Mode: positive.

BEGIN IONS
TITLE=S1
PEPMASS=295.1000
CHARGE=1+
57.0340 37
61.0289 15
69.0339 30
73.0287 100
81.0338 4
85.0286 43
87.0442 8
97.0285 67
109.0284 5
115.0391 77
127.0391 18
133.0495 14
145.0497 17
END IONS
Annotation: Main product ions: 115.0391 C5H7O3+, 97.0285 C5H5O2+, 85.0286 C4H5O2+, 73.0287 C3H5O2+. The ion is C11H19O9+. Retention 34 s.

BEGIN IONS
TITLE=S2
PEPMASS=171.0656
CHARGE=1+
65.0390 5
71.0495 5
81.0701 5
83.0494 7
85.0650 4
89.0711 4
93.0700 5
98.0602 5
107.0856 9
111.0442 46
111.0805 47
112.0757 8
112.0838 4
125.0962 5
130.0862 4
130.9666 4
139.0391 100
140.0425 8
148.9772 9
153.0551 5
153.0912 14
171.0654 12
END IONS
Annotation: Peaks explained: 139.0391 C7H7O3+, 111.0442 C6H7O2+, 93.0700 C7H9+, 83.0494 C5H7O+, 81.0701 C6H9+, 65.0390 C5H5+. Ion C8H11O4+, likely [M+H]+ of C8H10O4; structure open. Retention 37 s.

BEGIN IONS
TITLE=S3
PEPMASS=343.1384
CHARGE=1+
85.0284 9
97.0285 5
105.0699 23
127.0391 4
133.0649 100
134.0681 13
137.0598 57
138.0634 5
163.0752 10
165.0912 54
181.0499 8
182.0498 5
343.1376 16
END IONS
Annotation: Fragment formulas: 165.0912 C10H13O2+, 163.0752 C10H11O2+, 137.0598 C8H9O2+, 133.0649 C9H9O+, 105.0699 C8H9+, 85.0284 C4H5O2+. The ion is C16H23O8+. Retention 41 s.

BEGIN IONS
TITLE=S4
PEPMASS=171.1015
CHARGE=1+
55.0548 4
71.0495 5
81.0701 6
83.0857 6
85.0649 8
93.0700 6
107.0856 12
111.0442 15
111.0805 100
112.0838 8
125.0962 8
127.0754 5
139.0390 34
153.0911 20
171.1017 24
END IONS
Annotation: Fragments: 153.0911 C9H13O2+, 125.0962 C8H13O+, 111.0805 C7H11O+, 111.0442 C6H7O2+, 107.0856 C8H11+, 85.0649 C5H9O+. The ion is C9H15O3+. Retention 42 s.

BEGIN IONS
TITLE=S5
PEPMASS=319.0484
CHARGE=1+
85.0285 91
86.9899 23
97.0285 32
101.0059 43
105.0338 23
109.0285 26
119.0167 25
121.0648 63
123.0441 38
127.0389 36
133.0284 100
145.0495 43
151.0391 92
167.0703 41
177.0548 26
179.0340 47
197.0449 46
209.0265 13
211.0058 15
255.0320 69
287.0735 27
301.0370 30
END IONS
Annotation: Peaks explained: 151.0391 C8H7O3+, 133.0284 C8H5O2+. Tentative composition C12H15O8S+. Retention 38 s.

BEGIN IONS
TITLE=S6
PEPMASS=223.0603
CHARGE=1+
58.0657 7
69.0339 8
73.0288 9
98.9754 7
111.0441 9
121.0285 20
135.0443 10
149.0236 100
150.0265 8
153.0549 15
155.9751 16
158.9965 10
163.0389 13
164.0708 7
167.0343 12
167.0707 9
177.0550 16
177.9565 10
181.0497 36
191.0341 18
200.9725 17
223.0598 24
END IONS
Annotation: Main product ions: 191.0341 C10H7O4+, 181.0497 C9H9O4+, 149.0236 C8H5O3+, 121.0285 C7H5O2+. The ion is C11H11O5+. Retention 38 s.

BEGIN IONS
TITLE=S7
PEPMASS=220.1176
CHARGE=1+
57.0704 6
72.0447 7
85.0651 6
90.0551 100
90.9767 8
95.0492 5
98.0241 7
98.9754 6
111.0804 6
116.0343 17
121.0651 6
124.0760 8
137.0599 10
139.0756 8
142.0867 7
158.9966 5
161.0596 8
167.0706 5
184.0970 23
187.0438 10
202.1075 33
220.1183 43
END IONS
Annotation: Main product ions: 202.1075 C9H16NO4+, 184.0970 C9H14NO3+, 116.0343 C4H6NO3+, 90.0551 C3H8NO2+. Level 3: C9H17NO5 | [M+H]+ | pantothenic acid or isomer | CC(C)(CO)C(O)C(=O)NCCC(=O)O. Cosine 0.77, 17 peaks. Retention 39 s.

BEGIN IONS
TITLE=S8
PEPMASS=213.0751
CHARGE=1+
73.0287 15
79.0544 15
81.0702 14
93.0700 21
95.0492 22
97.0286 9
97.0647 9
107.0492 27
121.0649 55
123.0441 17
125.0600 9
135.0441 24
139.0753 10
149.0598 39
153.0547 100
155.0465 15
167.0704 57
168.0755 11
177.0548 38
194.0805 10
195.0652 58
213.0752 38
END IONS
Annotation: Main product ions: 195.0652 C10H11O4+, 153.0547 C8H9O3+. Ion C10H13O5+, likely [M+H]+ of C10H12O5; structure open. Retention 33 s.

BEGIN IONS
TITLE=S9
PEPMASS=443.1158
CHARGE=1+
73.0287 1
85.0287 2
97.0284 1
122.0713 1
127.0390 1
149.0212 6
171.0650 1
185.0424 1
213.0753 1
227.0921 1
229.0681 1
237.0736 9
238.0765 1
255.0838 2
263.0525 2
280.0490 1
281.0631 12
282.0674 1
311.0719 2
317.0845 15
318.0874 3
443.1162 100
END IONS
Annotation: Peaks explained: 317.0845 C11H18NaO9+, 281.0631 C11H14NaO7+. Ion C17H24NaO12+, likely [M+Na]+ of C17H24O12; structure open. Retention 37 s.

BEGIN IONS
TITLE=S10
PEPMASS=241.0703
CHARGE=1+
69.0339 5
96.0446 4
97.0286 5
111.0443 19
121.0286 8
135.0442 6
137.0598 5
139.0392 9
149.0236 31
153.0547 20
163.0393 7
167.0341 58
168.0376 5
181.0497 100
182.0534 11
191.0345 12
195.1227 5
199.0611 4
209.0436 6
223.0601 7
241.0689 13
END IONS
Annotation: Peaks explained: 181.0497 C9H9O4+, 167.0341 C8H7O4+. Ion C11H13O6+, likely [M+H]+ of C11H12O6; structure open. Retention 38 s.

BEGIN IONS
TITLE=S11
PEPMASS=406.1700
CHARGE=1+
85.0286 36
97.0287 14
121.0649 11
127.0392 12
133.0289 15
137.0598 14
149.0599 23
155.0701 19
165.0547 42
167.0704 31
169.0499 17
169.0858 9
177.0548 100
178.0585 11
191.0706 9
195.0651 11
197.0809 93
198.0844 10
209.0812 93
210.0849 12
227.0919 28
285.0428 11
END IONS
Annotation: Fragments: 209.0812 C11H13O4+, 197.0809 C10H13O4+, 177.0548 C10H9O3+. Ion C17H28NO10+, likely [M+NH4]+ of C17H24O10; structure open. Retention 49 s.
Possible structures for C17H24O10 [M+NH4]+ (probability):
  COc1cc(C2OC3C(OC2CO)OC(CO)C(O)C3O)cc(OC)c1O, p=6%
  COc1ccc(C2OC3C(OC2CO)OC(CO)C(O)C3O)c(OC)c1O, p=6%
  other, p=88%

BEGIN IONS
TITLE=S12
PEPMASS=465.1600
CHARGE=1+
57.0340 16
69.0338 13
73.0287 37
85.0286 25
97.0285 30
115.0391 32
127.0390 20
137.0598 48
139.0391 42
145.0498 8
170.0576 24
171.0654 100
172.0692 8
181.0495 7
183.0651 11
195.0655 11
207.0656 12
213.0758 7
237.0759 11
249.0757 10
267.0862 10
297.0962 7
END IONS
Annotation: Peaks explained: 171.0654 C8H11O4+, 139.0391 C7H7O3+, 137.0598 C8H9O2+. Ion C19H29O13+, likely [M+H]+ of C19H28O13; structure open. Retention 42 s.
Possible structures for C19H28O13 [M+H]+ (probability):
  COc1cc(OC2OC(COC3OCC(O)C(O)C3O)C(O)C(O)C2O)cc(OC)c1O (in silico), p=13%
  other, p=87%

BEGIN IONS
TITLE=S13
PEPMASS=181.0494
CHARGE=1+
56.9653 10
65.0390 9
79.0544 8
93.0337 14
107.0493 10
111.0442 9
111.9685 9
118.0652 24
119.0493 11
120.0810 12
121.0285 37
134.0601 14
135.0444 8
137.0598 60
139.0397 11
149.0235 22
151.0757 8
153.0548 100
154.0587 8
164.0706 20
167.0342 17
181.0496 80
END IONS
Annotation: Fragments: 153.0548 C8H9O3+, 137.0598 C8H9O2+. The ion is best explained as C9H9O4+. Co-elutes with S10, which gives this ion as a fragment: possibly formed in the source. Retention 36 s.

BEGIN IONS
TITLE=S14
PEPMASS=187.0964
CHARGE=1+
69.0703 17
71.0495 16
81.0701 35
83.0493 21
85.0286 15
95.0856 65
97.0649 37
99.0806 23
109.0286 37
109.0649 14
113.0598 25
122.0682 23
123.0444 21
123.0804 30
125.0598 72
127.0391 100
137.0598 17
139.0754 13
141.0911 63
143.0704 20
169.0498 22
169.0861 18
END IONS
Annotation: Main product ions: 127.0391 C6H7O3+, 125.0598 C7H9O2+, 95.0856 C7H11+. The ion is C9H15O4+. Retention 43 s.

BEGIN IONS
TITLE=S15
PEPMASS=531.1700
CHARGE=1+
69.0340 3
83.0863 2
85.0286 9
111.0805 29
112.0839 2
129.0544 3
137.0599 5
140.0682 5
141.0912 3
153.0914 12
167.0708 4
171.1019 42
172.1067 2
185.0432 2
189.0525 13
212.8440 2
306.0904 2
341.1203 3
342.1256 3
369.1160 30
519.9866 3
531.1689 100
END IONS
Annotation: Fragment formulas: 369.1160 C15H22NaO9+, 189.0525 C9H10NaO3+, 171.1019 C9H15O3+, 111.0805 C7H11O+. Ion C21H32NaO14+, likely [M+Na]+ of C21H32O14; structure open. Retention 36 s.

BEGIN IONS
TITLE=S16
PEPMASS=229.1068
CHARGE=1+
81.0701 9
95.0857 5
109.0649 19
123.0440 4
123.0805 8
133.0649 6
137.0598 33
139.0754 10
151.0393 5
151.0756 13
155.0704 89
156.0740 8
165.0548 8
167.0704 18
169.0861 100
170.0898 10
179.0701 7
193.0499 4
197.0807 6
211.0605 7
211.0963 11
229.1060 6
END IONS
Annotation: The ion is C11H17O5+. Retention 54 s.

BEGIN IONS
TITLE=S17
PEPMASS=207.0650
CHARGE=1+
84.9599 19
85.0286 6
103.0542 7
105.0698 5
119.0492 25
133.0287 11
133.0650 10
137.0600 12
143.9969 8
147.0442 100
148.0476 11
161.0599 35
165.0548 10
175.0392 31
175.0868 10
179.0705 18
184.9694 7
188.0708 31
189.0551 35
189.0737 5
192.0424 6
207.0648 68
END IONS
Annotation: Peaks explained: 189.0551 C11H9O3+, 179.0705 C10H11O3+, 175.0392 C10H7O3+, 161.0599 C10H9O2+, 147.0442 C9H7O2+, 119.0492 C8H7O+. The ion is C11H11O4+. Retention 36 s.

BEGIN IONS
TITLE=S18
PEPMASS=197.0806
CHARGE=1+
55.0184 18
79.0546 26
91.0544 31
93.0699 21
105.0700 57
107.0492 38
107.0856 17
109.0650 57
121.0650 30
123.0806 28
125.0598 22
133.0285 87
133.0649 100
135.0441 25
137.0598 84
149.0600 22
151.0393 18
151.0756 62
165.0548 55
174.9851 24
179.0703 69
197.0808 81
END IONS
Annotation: Fragments: 179.0703 C10H11O3+, 137.0598 C8H9O2+, 133.0649 C9H9O+, 133.0285 C8H5O2+. Precursor ion composition C10H13O4+; no structure assigned. Retention 51 s.

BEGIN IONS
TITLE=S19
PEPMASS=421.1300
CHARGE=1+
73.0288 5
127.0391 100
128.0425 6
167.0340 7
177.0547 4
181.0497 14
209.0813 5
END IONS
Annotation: Unknown. Retention 38 s.

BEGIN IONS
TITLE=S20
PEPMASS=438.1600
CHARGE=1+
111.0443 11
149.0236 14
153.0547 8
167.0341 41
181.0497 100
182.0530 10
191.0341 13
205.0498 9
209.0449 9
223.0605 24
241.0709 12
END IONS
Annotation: Main product ions: 223.0605 C11H11O5+, 181.0497 C9H9O4+, 167.0341 C8H7O4+, 149.0236 C8H5O3+. Ion C17H28NO12+, likely [M+NH4]+ of C17H24O12; structure open. Retention 37 s.
Possible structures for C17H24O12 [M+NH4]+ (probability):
  COC(=O)C1=COC(OC2OC(CO)C(O)C(O)C2O)C(=CCO)C1CC(=O)O, p=14%
  COC(=O)C1=COC(OC2OC(CO)C(O)C(O)C2O)C(C2CO2)C1CC(=O)O, p=11%
  COC(=O)C1=COC(OC2OC(CO)C(O)C(O)C2O)C(=CCO)C1C(=O)OC, p=5%
  other, p=70%

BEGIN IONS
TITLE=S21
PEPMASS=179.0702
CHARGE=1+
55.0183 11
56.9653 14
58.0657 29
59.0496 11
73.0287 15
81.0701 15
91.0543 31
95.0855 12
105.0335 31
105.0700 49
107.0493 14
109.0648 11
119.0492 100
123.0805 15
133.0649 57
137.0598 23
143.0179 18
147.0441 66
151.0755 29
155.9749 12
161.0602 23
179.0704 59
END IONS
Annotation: Main product ions: 147.0441 C9H7O2+, 119.0492 C8H7O+. The ion is C10H11O3+. Retention 56 s.

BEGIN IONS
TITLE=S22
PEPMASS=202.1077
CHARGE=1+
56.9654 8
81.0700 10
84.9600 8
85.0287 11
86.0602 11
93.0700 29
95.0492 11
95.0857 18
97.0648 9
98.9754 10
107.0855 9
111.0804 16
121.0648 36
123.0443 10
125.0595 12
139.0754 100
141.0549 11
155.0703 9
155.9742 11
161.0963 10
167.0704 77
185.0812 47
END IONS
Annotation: Main product ions: 185.0812 C9H13O4+, 167.0704 C9H11O3+, 139.0754 C8H11O2+. The ion is C9H16NO4+. Retention 52 s.

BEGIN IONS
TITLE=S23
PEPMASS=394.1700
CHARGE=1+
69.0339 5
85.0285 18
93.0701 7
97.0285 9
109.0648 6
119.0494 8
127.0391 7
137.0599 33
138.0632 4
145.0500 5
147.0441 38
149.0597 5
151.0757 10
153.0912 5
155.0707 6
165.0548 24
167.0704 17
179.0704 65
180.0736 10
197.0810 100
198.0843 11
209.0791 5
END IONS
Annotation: Peaks explained: 197.0810 C10H13O4+, 179.0704 C10H11O3+, 165.0548 C9H9O3+, 147.0441 C9H7O2+, 137.0599 C8H9O2+, 85.0285 C4H5O2+. Ion C16H28NO10+, likely [M+NH4]+ of C16H24O10; structure open. Retention 33 s.
Possible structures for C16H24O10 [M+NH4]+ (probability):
  Guaiacylglycerol 2-glucoside, COc1cc(C(O)C(CO)OC2OC(CO)C(O)C(O)C2O)ccc1O, p=6%
  COc1cc(C(O)C(O)CO)ccc1OC1OC(CO)C(O)C(O)C1O, p=6%
  other, p=88%

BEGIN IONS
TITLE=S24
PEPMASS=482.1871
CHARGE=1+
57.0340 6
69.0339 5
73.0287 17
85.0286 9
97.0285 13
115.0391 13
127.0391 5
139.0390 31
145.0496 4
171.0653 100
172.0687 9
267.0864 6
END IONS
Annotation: Main product ions: 171.0653 C8H11O4+, 139.0390 C7H7O3+, 73.0287 C3H5O2+. Ion C19H32NO13+, likely [M+NH4]+ of C19H28O13; structure open. Class: Organooxygen compounds. Retention 44 s.
Possible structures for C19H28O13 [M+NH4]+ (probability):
  COc1cc(OC2OC(COC3OCC(O)C(O)C3O)C(O)C(O)C2O)cc(OC)c1O (in silico), p=15%
  COc1cc(O)cc(OC)c1OC1OC(COC2OCC(O)C(O)C2O)C(O)C(O)C1O, p=8%
  other, p=77%

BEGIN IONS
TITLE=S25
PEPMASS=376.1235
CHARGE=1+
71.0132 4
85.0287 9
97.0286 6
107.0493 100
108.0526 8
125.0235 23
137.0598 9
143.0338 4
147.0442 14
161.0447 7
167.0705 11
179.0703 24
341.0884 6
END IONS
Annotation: Peaks explained: 179.0703 C10H11O3+, 167.0705 C9H11O3+, 147.0442 C9H7O2+, 125.0235 C6H5O3+, 107.0493 C7H7O+, 85.0287 C4H5O2+. Ion C15H22NO10+, likely [M+NH4]+ of C15H18O10; structure open. Retention 46 s.

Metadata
Instrument: Q Exactive
Run type: medium control
Material: bedding
Data set: ONR RatStudy
MassIVE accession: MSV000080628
